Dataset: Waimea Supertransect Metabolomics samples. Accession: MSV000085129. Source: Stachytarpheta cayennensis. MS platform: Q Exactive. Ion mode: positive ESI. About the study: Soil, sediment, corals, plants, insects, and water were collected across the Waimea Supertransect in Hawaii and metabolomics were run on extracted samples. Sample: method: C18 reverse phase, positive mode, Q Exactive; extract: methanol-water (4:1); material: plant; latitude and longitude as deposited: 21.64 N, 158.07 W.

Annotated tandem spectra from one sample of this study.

MsmsSpectrum(spectrum=1, rt_seconds=39, parent_mz=150.1278, charge_state="1+", ions=[(80.0502,1,"C5H6N+ (C5H10 lost)"),(82.0658,1,"C5H8N+ (C5H8 lost)"),(94.0658,1,"C6H8N+ (C4H8 lost)"),(97.0765,1),(107.0607,1),(107.0733,2,"C7H9N+•"),(108.0559,1),(109.0765,4),(110.0843,3),(122.0967,11,"C8H12N+ (C2H4 lost)"),(123.0921,2),(133.0762,2),(135.1042,1),(150.1278,100,"C10H16N+ precursor")])
-> Composition C10H16N+; not identified further. Confidence 1.00.

MsmsSpectrum(spectrum=2, rt_seconds=40, parent_mz=360.2378, charge_state="1+", ions=[(81.0704,15,"C6H9+"),(82.9655,4),(84.0813,10,"C5H10N+"),(91.0548,7,"C7H7+"),(95.0863,5,"C7H11+"),(99.0448,5,"C5H7O2+"),(102.0918,25,"C5H12NO+"),(106.0865,5,"C4H12NO2+"),(116.1073,71,"C6H14NO+"),(123.1170,34,"C9H15+"),(140.0790,4),(142.1234,5,"C8H16NO+"),(146.1176,55,"C7H16NO2+"),(159.0659,11,"C7H11O4+"),(163.0758,5,"C10H11O2+"),(260.1498,10,"C12H22NO5+"),(360.2379,100,"C18H34NO6+ precursor")])
-> Composition C18H34NO6+; not identified further. Confidence 0.93.

MsmsSpectrum(spectrum=3, rt_seconds=40, parent_mz=170.1537, charge_state="1+", ions=[(79.0547,4),(81.0708,2),(82.0657,3),(83.0864,1),(84.0817,2),(93.0705,7,"C7H9+ (C3H11NO lost)"),(96.0814,4,"C6H10N+ (C4H10O lost)"),(98.0972,1),(107.0860,4),(109.1017,11,"C8H13+ (C2H7NO lost)"),(110.0969,9,"C7H12N+ (C3H8O lost)"),(111.0925,2),(124.1123,3),(126.1282,2),(128.1437,2),(135.1174,1),(138.1027,3),(152.1435,100,"C10H18N+ (H2O lost)"),(153.0454,1),(153.1274,1),(153.1391,2),(170.1538,54,"C10H20NO+ precursor")])
-> Composition C10H20NO+; not identified further. Confidence 0.98.

MsmsSpectrum(spectrum=4, rt_seconds=43, parent_mz=212.1757, charge_state="1+", ions=[(96.0811,1),(109.1016,1),(110.0968,2),(126.1278,1),(152.1434,44,"C10H18N+ (CH4N2O lost)"),(167.1541,2),(170.1539,100,"C10H20NO+ (CH2N2 lost)"),(171.0993,7),(194.1658,1),(212.1758,76,"C11H22N3O+ precursor")])
-> C11H22N3O+; most likely C11H21N3O as [M+H]+. No structure assigned. Confidence 0.82.

MsmsSpectrum(spectrum=5, rt_seconds=49, parent_mz=381.2635, charge_state="1+", ions=[(81.0705,9,"C6H9+"),(107.0860,8,"C8H11+"),(109.0651,8,"C7H9O+"),(133.1014,7,"C10H13+"),(135.0805,12,"C9H11O+"),(137.0598,100,"C8H9O2+"),(149.0958,6,"C10H13O+"),(151.0754,10,"C9H11O2+"),(153.1277,8,"C10H17O+"),(177.1274,24,"C12H17O+"),(179.1068,22,"C11H15O2+"),(193.1223,13,"C12H17O2+"),(205.1590,14,"C14H21O+"),(249.1855,6,"C16H25O2+"),(275.1640,12),(291.1954,12,"C18H27O3+ (C4H10O2 lost)"),(313.1750,6),(319.2270,23,"C20H31O3+ (C2H6O2 lost)"),(345.2437,7,"C22H33O3+ (2 H2O lost)"),(347.2574,11),(348.2657,61),(381.2632,22,"C22H37O5+ precursor")])
-> Level 4: C22H37O5+.

MsmsSpectrum(spectrum=6, rt_seconds=62, parent_mz=347.2576, charge_state="1+", ions=[(75.0561,3),(81.0706,7,"C6H9+"),(109.1019,4,"C8H13+"),(135.0808,27,"C9H11O+"),(135.1359,4),(137.0592,5,"C8H9O2+"),(149.0964,9,"C10H13O+"),(150.9679,4),(157.1954,4,"C11H25+"),(177.1280,24,"C12H17O+"),(205.1593,5,"C14H21O+"),(291.1957,5,"C18H27O3+ (C4H8 lost)"),(305.2492,7,"C20H33O2+ (C2H2O lost)"),(329.2457,5),(347.2577,100,"C22H35O3+ precursor")])
-> Composition C22H35O3+; not identified further. Confidence 0.95.
